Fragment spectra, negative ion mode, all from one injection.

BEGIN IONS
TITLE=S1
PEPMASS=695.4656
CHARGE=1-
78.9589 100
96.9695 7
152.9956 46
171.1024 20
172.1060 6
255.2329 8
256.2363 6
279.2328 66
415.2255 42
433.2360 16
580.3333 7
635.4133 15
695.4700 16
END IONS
Fragments are those of a phosphatidic acid. Mass fits PA 18:2_18:2, C39H69O8P, as [M-H]-.
Assigned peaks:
  695.4700 = precursor
  433.2360 = C21H38O7P-
  415.2255 = C21H36O6P-
  279.2328 = C18H31O2-
  255.2329 = C16H31O2-
  171.1024 = C9H15O3-
  152.9956 = C3H6O5P-
  96.9695 = H2O4P-
  78.9589 = O3P-

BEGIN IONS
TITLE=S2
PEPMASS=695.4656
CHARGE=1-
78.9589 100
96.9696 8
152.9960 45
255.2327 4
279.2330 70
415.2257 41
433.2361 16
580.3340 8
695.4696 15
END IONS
PA 18:2_18:2, C39H69O8P, [M-H]-; phosphatidic acid by its class-specific fragments. Double-bond positions are not determined.
Assigned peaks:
  695.4696 = precursor
  433.2361 = C21H38O7P-
  415.2257 = C21H36O6P-
  279.2330 = C18H31O2-
  152.9960 = C3H6O5P-
  96.9696 = H2O4P-
  78.9589 = O3P-

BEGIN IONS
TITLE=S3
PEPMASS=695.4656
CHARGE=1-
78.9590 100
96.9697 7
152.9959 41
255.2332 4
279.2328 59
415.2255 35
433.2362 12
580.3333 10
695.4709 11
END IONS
PA 18:2_18:2, C39H69O8P, [M-H]-; phosphatidic acid by its class-specific fragments. Chain lengths come from the fragments; sn-positions and double-bond positions are open.
Assigned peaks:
  695.4709 = precursor
  433.2362 = C21H38O7P-
  415.2255 = C21H36O6P-
  279.2328 = C18H31O2-
  255.2332 = C16H31O2-
  152.9959 = C3H6O5P-
  96.9697 = H2O4P-
  78.9590 = O3P-

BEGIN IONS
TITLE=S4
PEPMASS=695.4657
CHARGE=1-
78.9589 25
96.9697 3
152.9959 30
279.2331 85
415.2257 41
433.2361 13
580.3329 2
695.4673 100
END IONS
Fragments are those of a phosphatidic acid. Mass fits PA 18:2_18:2, C39H69O8P, as [M-H]-. Chain lengths come from the fragments; sn-positions and double-bond positions are open.
Assigned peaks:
  695.4673 = precursor
  433.2361 = C21H38O7P-
  415.2257 = C21H36O6P-
  279.2331 = C18H31O2-
  152.9959 = C3H6O5P-
  78.9589 = O3P-

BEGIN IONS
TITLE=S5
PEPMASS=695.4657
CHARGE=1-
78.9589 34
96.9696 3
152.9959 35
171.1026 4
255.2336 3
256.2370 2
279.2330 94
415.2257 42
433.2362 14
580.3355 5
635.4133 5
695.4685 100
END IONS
PA 18:2_18:2, C39H69O8P, [M-H]-; phosphatidic acid by its class-specific fragments.
Assigned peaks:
  695.4685 = precursor
  433.2362 = C21H38O7P-
  415.2257 = C21H36O6P-
  279.2330 = C18H31O2-
  171.1026 = C9H15O3-
  152.9959 = C3H6O5P-
  78.9589 = O3P-

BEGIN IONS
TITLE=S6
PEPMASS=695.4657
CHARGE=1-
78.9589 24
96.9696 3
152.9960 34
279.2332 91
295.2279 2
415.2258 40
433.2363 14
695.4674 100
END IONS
PA 18:2_18:2, C39H69O8P, [M-H]-; phosphatidic acid by its class-specific fragments. Double-bond positions are not determined.
Assigned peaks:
  695.4674 = precursor
  433.2363 = C21H38O7P-
  415.2258 = C21H36O6P-
  279.2332 = C18H31O2-
  152.9960 = C3H6O5P-
  78.9589 = O3P-

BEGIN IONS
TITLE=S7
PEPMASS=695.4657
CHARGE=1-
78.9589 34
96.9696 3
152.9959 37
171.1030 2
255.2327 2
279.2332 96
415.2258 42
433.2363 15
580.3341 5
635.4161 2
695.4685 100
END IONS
Level 3: PA 18:2_18:2 | C39H69O8P | [M-H]-. Chain lengths come from the fragments; sn-positions and double-bond positions are open.
Assigned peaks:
  695.4685 = precursor
  433.2363 = C21H38O7P-
  415.2258 = C21H36O6P-
  279.2332 = C18H31O2-
  152.9959 = C3H6O5P-
  78.9589 = O3P-

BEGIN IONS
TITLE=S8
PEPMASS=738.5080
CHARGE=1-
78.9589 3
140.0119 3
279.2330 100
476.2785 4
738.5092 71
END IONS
Likely formula C41H74NO8P ([M-H]-, ion C41H73NO8P-). Likely class: Glycerophospholipids.
Assigned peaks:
  738.5092 = precursor
  476.2785 = C23H43NO7P-
  279.2330 = C18H31O2-

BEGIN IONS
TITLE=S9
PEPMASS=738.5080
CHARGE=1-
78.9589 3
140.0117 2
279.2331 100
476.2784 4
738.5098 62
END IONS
Likely formula C41H74NO8P ([M-H]-, ion C41H73NO8P-). Likely class: Glycerophospholipids.
Assigned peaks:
  738.5098 = precursor
  279.2331 = C18H31O2-

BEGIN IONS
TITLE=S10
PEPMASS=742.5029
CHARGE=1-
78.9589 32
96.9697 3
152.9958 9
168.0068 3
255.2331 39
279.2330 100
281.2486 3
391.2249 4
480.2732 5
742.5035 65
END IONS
Tentative composition C40H73NO9P-. Likely class: Glycerophospholipids.
Assigned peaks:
  742.5035 = precursor
  480.2732 = C22H43NO8P-
  279.2330 = C18H31O2-
  255.2331 = C16H31O2-
  152.9958 = C3H6O5P-
  78.9589 = O3P-

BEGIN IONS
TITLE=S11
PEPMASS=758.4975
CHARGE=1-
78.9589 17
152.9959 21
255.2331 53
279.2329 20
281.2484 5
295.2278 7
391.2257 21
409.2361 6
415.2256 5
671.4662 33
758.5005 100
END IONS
phosphatidylserine; PS 16:0_18:2; C40H74NO10P; [M-H]-. Chain lengths come from the fragments; sn-positions and double-bond positions are open.
Assigned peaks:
  758.5005 = precursor
  671.4662 = C37H68O8P- (loss of C3H5NO2)
  415.2256 = C21H36O6P-
  409.2361 = C19H38O7P-
  391.2257 = C19H36O6P-
  295.2278 = C18H31O3-
  281.2484 = C18H33O2-
  279.2329 = C18H31O2-
  255.2331 = C16H31O2-
  152.9959 = C3H6O5P-
  78.9589 = O3P-

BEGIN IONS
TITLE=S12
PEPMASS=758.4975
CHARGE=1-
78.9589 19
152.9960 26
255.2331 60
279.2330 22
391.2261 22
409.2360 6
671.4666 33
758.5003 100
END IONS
phosphatidylserine; PS 16:0_18:2; C40H74NO10P; [M-H]-.
Assigned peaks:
  758.5003 = precursor
  671.4666 = C37H68O8P- (loss of C3H5NO2)
  409.2360 = C19H38O7P-
  391.2261 = C19H36O6P-
  279.2330 = C18H31O2-
  255.2331 = C16H31O2-
  152.9960 = C3H6O5P-
  78.9589 = O3P-

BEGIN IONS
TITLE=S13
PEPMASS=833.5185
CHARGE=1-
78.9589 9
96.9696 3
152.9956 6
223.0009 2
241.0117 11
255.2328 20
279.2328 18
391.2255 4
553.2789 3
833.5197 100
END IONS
Level 3: PI 16:0_18:2 | C43H79O13P | [M-H]-.
Assigned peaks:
  833.5197 = precursor
  553.2789 = C25H46O11P-
  391.2255 = C19H36O6P-
  279.2328 = C18H31O2-
  255.2328 = C16H31O2-
  241.0117 = C6H10O8P-
  223.0009 = C6H8O7P-
  152.9956 = C3H6O5P-
  96.9696 = H2O4P-
  78.9589 = O3P-

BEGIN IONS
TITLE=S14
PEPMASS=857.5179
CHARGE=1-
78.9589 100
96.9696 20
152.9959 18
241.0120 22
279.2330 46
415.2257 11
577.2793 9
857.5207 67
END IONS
PI 18:2_18:2, C45H79O13P, [M-H]-; phosphatidylinositol by its class-specific fragments.
Assigned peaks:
  857.5207 = precursor
  577.2793 = C27H46O11P-
  415.2257 = C21H36O6P-
  279.2330 = C18H31O2-
  241.0120 = C6H10O8P-
  152.9959 = C3H6O5P-
  96.9696 = H2O4P-
  78.9589 = O3P-

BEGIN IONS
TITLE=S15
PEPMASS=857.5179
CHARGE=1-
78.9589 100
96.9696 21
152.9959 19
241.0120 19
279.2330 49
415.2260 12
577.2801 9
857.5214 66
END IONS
Fragments are those of a phosphatidylinositol. Mass fits PI 18:2_18:2, C45H79O13P, as [M-H]-. Chain lengths come from the fragments; sn-positions and double-bond positions are open.
Assigned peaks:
  857.5214 = precursor
  577.2801 = C27H46O11P-
  415.2260 = C21H36O6P-
  279.2330 = C18H31O2-
  241.0120 = C6H10O8P-
  152.9959 = C3H6O5P-
  96.9696 = H2O4P-
  78.9589 = O3P-

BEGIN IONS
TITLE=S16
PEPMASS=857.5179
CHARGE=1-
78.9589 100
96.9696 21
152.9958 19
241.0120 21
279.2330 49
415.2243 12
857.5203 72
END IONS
Head-group and chain ions give phosphatidylinositol: PI 18:2_18:2, C45H79O13P, [M-H]-.
Assigned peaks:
  857.5203 = precursor
  279.2330 = C18H31O2-
  241.0120 = C6H10O8P-
  152.9958 = C3H6O5P-
  96.9696 = H2O4P-
  78.9589 = O3P-

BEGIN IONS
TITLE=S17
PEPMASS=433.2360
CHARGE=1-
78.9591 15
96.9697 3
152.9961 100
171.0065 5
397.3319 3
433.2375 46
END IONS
Likely formula C21H39O7P ([M-H]-, ion C21H38O7P-). Likely class: Glycerophospholipids.
Assigned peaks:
  433.2375 = precursor
  171.0065 = C3H8O6P-
  152.9961 = C3H6O5P-
  78.9591 = O3P-

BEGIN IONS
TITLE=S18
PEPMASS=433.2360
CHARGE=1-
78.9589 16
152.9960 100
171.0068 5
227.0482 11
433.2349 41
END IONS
Likely formula C21H39O7P ([M-H]-, ion C21H38O7P-). Likely class: Glycerophospholipids.
Assigned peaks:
  433.2349 = precursor
  227.0482 = C10H12O4P-
  171.0068 = C3H8O6P-
  152.9960 = C3H6O5P-
  78.9589 = O3P-

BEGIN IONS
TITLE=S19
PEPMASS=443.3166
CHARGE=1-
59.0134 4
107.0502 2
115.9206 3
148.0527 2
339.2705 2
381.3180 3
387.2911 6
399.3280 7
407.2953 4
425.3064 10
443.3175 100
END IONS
The ion is C28H43O4-. Likely class: Steroids and steroid derivatives.
Assigned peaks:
  443.3175 = precursor
  425.3064 = C28H41O3- (loss of H2O)
  407.2953 = C28H39O2- (loss of 2 H2O)
  399.3280 = C27H43O2- (loss of CO2)
  387.2911 = C25H39O3- (loss of C3H4O)
  339.2705 = C24H35O-
  148.0527 = C9H8O2-•
  107.0502 = C7H7O-
  59.0134 = C2H3O2-

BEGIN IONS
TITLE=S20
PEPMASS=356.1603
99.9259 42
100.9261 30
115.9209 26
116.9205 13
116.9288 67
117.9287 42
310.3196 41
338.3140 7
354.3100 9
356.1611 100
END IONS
Not annotated.

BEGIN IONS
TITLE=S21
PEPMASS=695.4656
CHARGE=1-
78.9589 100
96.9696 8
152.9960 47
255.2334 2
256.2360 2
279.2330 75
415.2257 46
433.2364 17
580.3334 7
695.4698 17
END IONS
[M-H]- of PA 18:2_18:2, C39H69O8P (rule-based lipid annotation). Double-bond positions are not determined.
Assigned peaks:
  695.4698 = precursor
  433.2364 = C21H38O7P-
  415.2257 = C21H36O6P-
  279.2330 = C18H31O2-
  152.9960 = C3H6O5P-
  96.9696 = H2O4P-
  78.9589 = O3P-

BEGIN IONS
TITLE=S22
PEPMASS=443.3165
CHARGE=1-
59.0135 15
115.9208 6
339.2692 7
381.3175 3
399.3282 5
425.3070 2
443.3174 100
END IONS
Likely formula C28H44O4 ([M-H]-, ion C28H43O4-).
Assigned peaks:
  443.3174 = precursor
  425.3070 = C28H41O3- (loss of H2O)
  399.3282 = C27H43O2- (loss of CO2)
  381.3175 = C27H41O- (loss of CH2O3)
  339.2692 = C24H35O-
  59.0135 = C2H3O2-

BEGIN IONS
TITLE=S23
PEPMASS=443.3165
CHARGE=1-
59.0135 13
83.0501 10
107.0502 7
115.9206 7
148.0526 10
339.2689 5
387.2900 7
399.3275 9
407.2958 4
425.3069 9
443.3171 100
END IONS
The ion is C28H43O4-. Likely class: Steroids and steroid derivatives.
Assigned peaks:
  443.3171 = precursor
  425.3069 = C28H41O3- (loss of H2O)
  407.2958 = C28H39O2- (loss of 2 H2O)
  399.3275 = C27H43O2- (loss of CO2)
  387.2900 = C25H39O3- (loss of C3H4O)
  339.2689 = C24H35O-
  148.0526 = C9H8O2-•
  107.0502 = C7H7O-
  83.0501 = C5H7O-
  59.0135 = C2H3O2-

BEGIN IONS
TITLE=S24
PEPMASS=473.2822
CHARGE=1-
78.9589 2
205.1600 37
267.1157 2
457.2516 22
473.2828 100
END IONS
Likely formula C28H43O4P ([M-H]-, ion C28H42O4P-).
Assigned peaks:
  473.2828 = precursor
  457.2516 = C27H38O4P- (loss of CH4)
  267.1157 = C14H20O3P-
  205.1600 = C14H21O-
  78.9589 = O3P-
Ranked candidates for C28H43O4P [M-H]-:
  bis(2,4-ditert-butylphenyl) hydrogen phosphate, CC(C)(C)c1ccc(OP(=O)(O)Oc2ccc(C(C)(C)C)cc2C(C)(C)C)c(C(C)(C)C)c1 (44%)
  bis(3,5-ditert-butyl-4-hydroxyphenyl)phosphinic acid, CC(C)(C)c1cc(P(=O)(O)c2cc(C(C)(C)C)c(O)c(C(C)(C)C)c2)cc(C(C)(C)C)c1O (11%)
  bis(3,5-ditert-butylphenyl) hydrogen phosphate, CC(C)(C)c1cc(OP(=O)(O)Oc2cc(C(C)(C)C)cc(C(C)(C)C)c2)cc(C(C)(C)C)c1 (4%)
  not listed (41%)

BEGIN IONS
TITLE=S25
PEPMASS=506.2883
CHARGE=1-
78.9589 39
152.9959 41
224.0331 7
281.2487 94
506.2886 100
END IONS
Likely formula C24H46NO8P ([M-H]-, ion C24H45NO8P-). Likely class: Glycerophospholipids.
Assigned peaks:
  506.2886 = precursor
  281.2487 = C18H33O2-
  224.0331 = C6H11NO6P-
  152.9959 = C3H6O5P-
  78.9589 = O3P-
Ranked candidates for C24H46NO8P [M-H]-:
  CCCCCCCCC=CCCCCCCCC(=O)OCC(O)COP(=O)(O)OCCNC=O (in silico) (13%)
  CCCCCCCCC=CCCCCCCCC(=O)OCC(C)OP(=O)(O)OCC(N)C(=O)O (6%)
  not listed (81%)

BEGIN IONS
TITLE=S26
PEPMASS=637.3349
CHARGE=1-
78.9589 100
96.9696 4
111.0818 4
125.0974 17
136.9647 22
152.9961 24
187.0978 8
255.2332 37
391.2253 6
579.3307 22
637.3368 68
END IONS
Likely formula C30H55O12P ([M-H]-, ion C30H54O12P-). Likely class: Glycerophospholipids.
Assigned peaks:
  637.3368 = precursor
  579.3307 = C28H52O10P- (loss of C2H2O2)
  391.2253 = C19H36O6P-
  255.2332 = C16H31O2-
  187.0978 = C9H15O4-
  152.9961 = C3H6O5P-
  136.9647 = C2H2O5P-
  125.0974 = C8H13O-
  96.9696 = H2O4P-
  78.9589 = O3P-
Ranked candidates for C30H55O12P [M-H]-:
  CCCCCCCCCCCCCCCC(=O)OCC(COP(=O)(O)OCC(=O)O)OC(=O)CCCCCCCC(=O)O (in silico) (19%)
  not listed (81%)

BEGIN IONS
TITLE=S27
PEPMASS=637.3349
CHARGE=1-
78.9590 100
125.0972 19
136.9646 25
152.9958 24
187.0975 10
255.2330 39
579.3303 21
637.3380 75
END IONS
Likely formula C30H55O12P ([M-H]-, ion C30H54O12P-). Likely class: Glycerophospholipids.
Assigned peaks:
  637.3380 = precursor
  579.3303 = C28H52O10P- (loss of C2H2O2)
  255.2330 = C16H31O2-
  187.0975 = C9H15O4-
  152.9958 = C3H6O5P-
  136.9646 = C2H2O5P-
  125.0972 = C8H13O-
  78.9590 = O3P-
Ranked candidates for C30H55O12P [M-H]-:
  CCCCCCCCCCCCCCCC(=O)OCC(COP(=O)(O)OCC(=O)O)OC(=O)CCCCCCCC(=O)O (in silico) (19%)
  not listed (81%)

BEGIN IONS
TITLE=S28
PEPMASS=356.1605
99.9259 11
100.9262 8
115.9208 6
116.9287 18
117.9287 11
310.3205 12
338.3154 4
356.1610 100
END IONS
Unassigned.

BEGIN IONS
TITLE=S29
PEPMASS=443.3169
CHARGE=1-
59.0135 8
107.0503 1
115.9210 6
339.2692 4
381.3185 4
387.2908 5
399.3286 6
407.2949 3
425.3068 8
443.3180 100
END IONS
Likely formula C28H44O4 ([M-H]-, ion C28H43O4-). Likely class: Steroids and steroid derivatives.
Assigned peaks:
  443.3180 = precursor
  425.3068 = C28H41O3- (loss of H2O)
  407.2949 = C28H39O2- (loss of 2 H2O)
  387.2908 = C25H39O3- (loss of C3H4O)
  339.2692 = C24H35O-
  107.0503 = C7H7O-
  59.0135 = C2H3O2-
Ranked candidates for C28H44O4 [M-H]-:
  3beta,5alpha,9alpha-trihydroxyergosta-7,22-dien-6-one, CC(C)C(C)C=CC(C)C1CCC2C3=CC(=O)C4(O)CC(O)CCC4(C)C3(O)CCC21C (25%)
  CC(C)C(C)CCC(C(=O)O)C1CCC2C3C(=O)C=C4CC(O)CCC4(C)C3CCC12C (in silico) (3%)
  not listed (72%)

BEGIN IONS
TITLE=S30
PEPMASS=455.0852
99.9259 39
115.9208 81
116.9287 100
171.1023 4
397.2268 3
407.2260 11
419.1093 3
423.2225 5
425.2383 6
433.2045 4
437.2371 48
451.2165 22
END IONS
Unassigned.

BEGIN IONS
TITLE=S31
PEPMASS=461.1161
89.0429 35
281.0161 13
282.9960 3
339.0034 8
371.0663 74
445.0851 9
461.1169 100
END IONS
No annotation.

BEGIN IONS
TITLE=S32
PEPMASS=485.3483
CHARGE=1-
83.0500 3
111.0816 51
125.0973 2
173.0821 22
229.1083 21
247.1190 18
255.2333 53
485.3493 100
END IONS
The ion is C27H49O7-. Likely class: Glycerolipids.
Assigned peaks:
  485.3493 = precursor
  255.2333 = C16H31O2-
  247.1190 = C11H19O6-
  229.1083 = C11H17O5-
  173.0821 = C8H13O4-
  111.0816 = C7H11O-
  83.0500 = C5H7O-

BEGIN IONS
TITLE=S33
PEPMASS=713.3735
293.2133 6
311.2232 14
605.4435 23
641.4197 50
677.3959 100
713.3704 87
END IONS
No confident match or formula.
